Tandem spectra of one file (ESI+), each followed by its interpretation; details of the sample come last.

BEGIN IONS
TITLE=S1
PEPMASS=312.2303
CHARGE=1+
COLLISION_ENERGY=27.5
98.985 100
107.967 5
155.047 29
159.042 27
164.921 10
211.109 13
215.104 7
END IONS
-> Ion formula C16H35KNO2+; adduct and structure open. This ion alone may not settle the call. Estimated probability 0.90. RT = 111 s.
Peak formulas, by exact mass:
  211.109 C10H20KO2+ loss of C6H15N
  155.047 C6H12KO2+ loss of C10H23N
  98.985 C2H4KO2+

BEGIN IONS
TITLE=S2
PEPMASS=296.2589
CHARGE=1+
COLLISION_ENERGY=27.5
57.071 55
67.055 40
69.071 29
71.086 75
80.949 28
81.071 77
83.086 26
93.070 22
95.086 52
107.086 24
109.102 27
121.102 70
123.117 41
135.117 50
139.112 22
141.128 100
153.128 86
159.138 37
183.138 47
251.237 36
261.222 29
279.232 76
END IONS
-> Ion formula C18H34NO2+; adduct and structure open. Estimated probability 0.95. RT = 112 s.
Peak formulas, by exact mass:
  279.232 C18H31O2+ loss of NH3
  261.222 C18H29O+ loss of H2O + NH3
  251.237 C17H31O+ loss of CH3NO
  183.138 C11H19O2+ loss of C7H15N
  159.138 C9H19O2+ loss of C9H15N
  153.128 C10H17O+ loss of C8H17NO
  141.128 C9H17O+ loss of C9H17NO
  139.112 C9H15O+ loss of C9H19NO
  135.117 C10H15+ loss of C8H19NO2
  123.117 C9H15+ loss of C9H19NO2
  121.102 C9H13+ loss of C9H21NO2
  109.102 C8H13+ loss of C10H21NO2
  107.086 C8H11+ loss of C10H23NO2
  95.086 C7H11+
  93.070 C7H9+
  83.086 C6H11+
  81.071 C6H9+
  71.086 C5H11+
  69.071 C5H9+
  67.055 C5H7+
  57.071 C4H9+

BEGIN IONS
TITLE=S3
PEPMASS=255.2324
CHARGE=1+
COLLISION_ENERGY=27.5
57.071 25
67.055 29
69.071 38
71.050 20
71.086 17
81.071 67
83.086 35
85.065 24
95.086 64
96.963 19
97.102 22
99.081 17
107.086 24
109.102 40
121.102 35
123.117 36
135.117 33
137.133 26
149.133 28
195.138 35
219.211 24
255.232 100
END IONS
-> Ion formula C16H31O2+; adduct and structure open. Likely class: Fatty Acyls. Estimated probability 1.00. RT = 118 s.
Peak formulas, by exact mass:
  255.232 C16H31O2+ precursor
  219.211 C16H27+ loss of 2 H2O
  137.133 C10H17+ loss of C6H14O2
  135.117 C10H15+ loss of C6H16O2
  123.117 C9H15+ loss of C7H16O2
  121.102 C9H13+ loss of C7H18O2
  109.102 C8H13+ loss of C8H18O2
  107.086 C8H11+ loss of C8H20O2
  99.081 C6H11O+ loss of C10H20O
  97.102 C7H13+ loss of C9H18O2
  95.086 C7H11+ loss of C9H20O2
  85.065 C5H9O+ loss of C11H22O
  83.086 C6H11+ loss of C10H20O2
  81.071 C6H9+ loss of C10H22O2
  71.086 C5H11+ loss of C11H20O2
  71.050 C4H7O+ loss of C12H24O
  69.071 C5H9+ loss of C11H22O2
  67.055 C5H7+ loss of C11H24O2
  57.071 C4H9+ loss of C12H22O2

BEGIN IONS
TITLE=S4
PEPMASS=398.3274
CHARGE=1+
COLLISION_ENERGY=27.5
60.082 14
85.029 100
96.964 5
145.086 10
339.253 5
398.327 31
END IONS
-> Lipid: CAR 16:1 (C23H43NO4, [M+H]+). RT = 122 s.
Peak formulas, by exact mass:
  398.327 C23H44NO4+ precursor
  339.253 C20H35O4+ loss of C3H9N
  145.086 C7H13O3+
  85.029 C4H5O2+
  60.082 C3H10N+

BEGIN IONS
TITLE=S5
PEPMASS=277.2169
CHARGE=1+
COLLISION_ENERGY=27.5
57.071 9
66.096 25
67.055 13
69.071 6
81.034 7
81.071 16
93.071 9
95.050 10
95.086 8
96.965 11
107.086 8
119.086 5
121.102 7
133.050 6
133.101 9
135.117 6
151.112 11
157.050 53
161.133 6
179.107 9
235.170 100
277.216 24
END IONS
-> Ion formula C18H29O2+; adduct and structure open. Estimated probability 1.00. RT = 125 s.
Peak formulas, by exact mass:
  277.216 C18H29O2+ precursor
  235.170 C15H23O2+ loss of C3H6
  179.107 C11H15O2+ loss of C7H14
  161.133 C12H17+ loss of C6H12O2
  151.112 C10H15O+ loss of C8H14O
  135.117 C10H15+ loss of C8H14O2
  133.101 C10H13+ loss of C8H16O2
  121.102 C9H13+ loss of C9H16O2
  119.086 C9H11+ loss of C9H18O2
  107.086 C8H11+ loss of C10H18O2
  95.086 C7H11+ loss of C11H18O2
  95.050 C6H7O+ loss of C12H22O
  93.071 C7H9+ loss of C11H20O2
  81.071 C6H9+ loss of C12H20O2
  81.034 C5H5O+ loss of C13H24O
  69.071 C5H9+
  67.055 C5H7+
  57.071 C4H9+

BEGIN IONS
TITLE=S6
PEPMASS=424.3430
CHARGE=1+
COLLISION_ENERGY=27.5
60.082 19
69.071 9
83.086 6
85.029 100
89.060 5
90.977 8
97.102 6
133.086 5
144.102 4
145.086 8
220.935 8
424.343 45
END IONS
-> Ion formula C25H46NO4+; adduct and structure open. Estimated probability 1.00. RT = 135 s.
Peak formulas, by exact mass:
  424.343 C25H46NO4+ precursor
  145.086 C7H13O3+
  144.102 C7H14NO2+
  97.102 C7H13+
  85.029 C4H5O2+
  83.086 C6H11+
  69.071 C5H9+
  60.082 C3H10N+

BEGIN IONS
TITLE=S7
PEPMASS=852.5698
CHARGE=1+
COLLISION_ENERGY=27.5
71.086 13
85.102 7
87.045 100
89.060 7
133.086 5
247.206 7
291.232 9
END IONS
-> Likely formula C43H78O15 ([M+NH4]+, ion C43H82NO15+). Estimated probability 0.97. RT = 139 s.
Peak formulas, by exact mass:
  291.232 C19H31O2+
  247.206 C17H27O+
  133.086 C6H13O3+
  89.060 C4H9O2+
  87.045 C4H7O2+
  85.102 C6H13+
  71.086 C5H11+
Chance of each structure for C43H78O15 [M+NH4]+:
  CCCCCCCCCc1ccc(OCCOCCOCCOCCOCCOCCOCCOCCOCCOCCOCCOCCOCCOC(C)=O)cc1 (in silico) 0.19
  CCCCCCCCCc1ccc(OCCOCCOCCOCCOCCOCCOCCOCCOCCOCCOCCOCCOCCC(=O)OC)cc1 0.03
  other 0.78

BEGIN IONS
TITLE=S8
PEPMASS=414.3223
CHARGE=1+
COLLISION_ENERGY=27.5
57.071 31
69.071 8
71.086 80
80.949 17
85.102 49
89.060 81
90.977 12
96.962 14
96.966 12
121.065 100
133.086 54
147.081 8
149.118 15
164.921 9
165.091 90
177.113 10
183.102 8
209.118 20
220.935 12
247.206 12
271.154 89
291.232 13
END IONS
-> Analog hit: MG 18:3 | [M+NH4]+ | delta +44.0262 | +C2H4O. Likely C23H40O5, observed as [M+NH4]+. The formula is firmer than the structure. RT = 152 s.
Peak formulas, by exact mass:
  271.154 C14H23O5+ loss of C9H21N
  209.118 C12H17O3+
  183.102 C10H15O3+
  165.091 C10H13O2+
  147.081 C10H11O+
  121.065 C8H9O+
  85.102 C6H13+
  71.086 C5H11+
  57.071 C4H9+

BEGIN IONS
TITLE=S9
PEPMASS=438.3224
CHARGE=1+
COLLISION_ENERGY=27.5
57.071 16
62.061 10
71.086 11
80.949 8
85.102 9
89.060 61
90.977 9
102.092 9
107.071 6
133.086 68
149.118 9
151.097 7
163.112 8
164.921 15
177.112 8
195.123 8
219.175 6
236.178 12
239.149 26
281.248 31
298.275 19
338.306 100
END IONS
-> Ion formula C25H44NO5+; adduct and structure open. This ion alone may not settle the call. Estimated probability 0.97. RT = 161 s.
Peak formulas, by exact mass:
  338.306 C21H40NO2+ loss of C4H4O3
  298.275 C18H36NO2+ loss of C7H8O3
  281.248 C18H33O2+ loss of C7H11NO3
  236.178 C15H24O2+•
  219.175 C15H23O+
  195.123 C8H19O5+
  163.112 C11H15O+
  151.097 C6H15O4+
  149.118 C7H17O3+
  107.071 C4H11O3+
  102.092 C5H12NO+
  85.102 C6H13+
  71.086 C5H11+
  62.061 C2H8NO+
  57.071 C4H9+

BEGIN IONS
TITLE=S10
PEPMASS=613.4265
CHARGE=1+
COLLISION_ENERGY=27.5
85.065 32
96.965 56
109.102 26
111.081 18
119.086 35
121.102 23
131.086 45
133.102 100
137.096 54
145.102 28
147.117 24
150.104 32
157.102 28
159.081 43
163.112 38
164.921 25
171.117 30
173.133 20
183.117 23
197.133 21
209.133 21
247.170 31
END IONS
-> Ion formula C41H57O4+; adduct and structure open. Estimated probability 0.93. RT = 163 s.
Peak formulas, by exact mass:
  247.170 C16H23O2+
  209.133 C16H17+
  197.133 C15H17+
  183.117 C14H15+
  173.133 C13H17+
  171.117 C13H15+
  163.112 C11H15O+
  159.081 C11H11O+
  157.102 C12H13+
  150.104 C10H14O+•
  147.117 C11H15+
  145.102 C11H13+
  137.096 C9H13O+
  133.102 C10H13+
  131.086 C10H11+
  121.102 C9H13+
  119.086 C9H11+
  111.081 C7H11O+
  109.102 C8H13+
  85.065 C5H9O+

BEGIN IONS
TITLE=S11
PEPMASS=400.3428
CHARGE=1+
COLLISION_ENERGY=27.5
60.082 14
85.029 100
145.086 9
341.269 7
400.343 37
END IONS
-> Ion formula C23H46NO4+; adduct and structure open. Estimated probability 1.00. RT = 172 s.
Peak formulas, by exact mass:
  400.343 C23H46NO4+ precursor
  341.269 C20H37O4+ loss of C3H9N
  145.086 C7H13O3+
  85.029 C4H5O2+
  60.082 C3H10N+

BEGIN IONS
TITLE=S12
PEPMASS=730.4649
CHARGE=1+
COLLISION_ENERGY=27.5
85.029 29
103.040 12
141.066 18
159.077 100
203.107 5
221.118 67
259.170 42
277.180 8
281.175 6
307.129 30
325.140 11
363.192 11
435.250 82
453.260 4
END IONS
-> Likely formula C40H60N2O9 ([M+NH4]+, ion C40H64N3O9+). Estimated probability 0.96. RT = 175 s.
Peak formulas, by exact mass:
  453.260 C23H37N2O7+
  435.250 C23H35N2O6+
  363.192 C19H27N2O5+
  325.140 C15H21N2O6+
  307.129 C15H19N2O5+
  281.175 C16H25O4+
  277.180 C17H25O3+
  259.170 C17H23O2+
  221.118 C13H17O3+
  203.107 C13H15O2+
  159.077 C6H11N2O3+
  141.066 C6H9N2O2+
  103.040 C4H7O3+
  85.029 C4H5O2+
Chance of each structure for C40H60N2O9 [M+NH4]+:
  CC(C)(C)c1cc(CCC(=O)OCCNC(=O)C(=O)NCCOC(=O)CCc2cc(C(C)(C)C)c(O)c(C(C)(C)CO)c2)cc(C(C)(C)C)c1O (in silico) 0.14
  other 0.86

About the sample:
Source: Homo sapiens
Acquired on: Thermo Q Exactive Orbitrap
Sample: clinical group: healthy; material: adipose tissue; extract: acetonitrile phase (polar lipids); sample source: Abdominal WAT; extraction phase: ACN
Study: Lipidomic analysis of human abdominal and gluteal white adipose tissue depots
